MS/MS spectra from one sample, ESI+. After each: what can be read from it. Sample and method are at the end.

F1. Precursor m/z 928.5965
- ion 184.072: 5
- ion 550.314: 6 "C26H49NO9P+"
- ion 612.227: 6
- ion 625.523: 16 "C41H69O4+"
- ion 651.533: 100
- ion 651.581: 8
- ion 754.543: 15 "C42H77NO8P+ (C7H10O5 lost)"
- ion 868.536: 7 "C46H79NO12P+ (C3H8O lost)"
- ion 910.578: 2
- ion 911.559: 27
- ion 928.607: 21
Annotation: Composition C49H87NO13P+; not identified further. Class: Glycerophospholipids. tR 357 s.

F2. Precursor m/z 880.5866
- ion 603.537: 100 "C39H71O4+"
- ion 807.576: 3
- ion 863.563: 11 "C45H84O13P+ (NH3 lost)"
- ion 880.591: 13 "C45H87NO13P+ precursor"
Annotation: Likely formula C45H83O13P ([M+NH4]+, ion C45H87NO13P+). Class: Glycerophospholipids. tR 360 s.

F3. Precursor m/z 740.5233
- ion 313.275: 11 "C19H37O3+"
- ion 330.280: 1
- ion 599.505: 100 "C39H67O4+ (C2H8NO4P lost)"
- ion 740.524: 64 "C41H75NO8P+ precursor"
Annotation: Composition C41H75NO8P+; not identified further. tR 378 s.

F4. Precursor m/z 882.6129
- ion 341.312: 1
- ion 605.552: 100 "C39H73O4+"
- ion 626.304: 2
- ion 767.584: 1
- ion 810.607: 2
- ion 865.580: 16 "C45H86O13P+ (NH3 lost)"
- ion 882.620: 5 "C45H89NO13P+ precursor"
Annotation: Level 3: PI 36:1 | C45H85O13P | [M+NH4]+. tR 385 s.

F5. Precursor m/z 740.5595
- ion 184.073: 16 "C5H15NO4P+"
- ion 314.279: 1
- ion 551.496: 1
- ion 557.446: 1
- ion 557.482: 1
- ion 597.507: 1
- ion 598.490: 1
- ion 599.496: 11
- ion 681.476: 1
- ion 692.500: 1 "C40H71NO6P+ (C2H8O lost)"
- ion 728.522: 1
- ion 729.555: 1
- ion 729.602: 2
- ion 740.557: 100 "C42H79NO7P+ precursor"
Annotation: ether phosphatidylcholine; PC O-34:4; C42H78NO7P; [M+H]+. tR 353 s.

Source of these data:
This injection: method: positive ion mode; run type: pooled QC
Dataset: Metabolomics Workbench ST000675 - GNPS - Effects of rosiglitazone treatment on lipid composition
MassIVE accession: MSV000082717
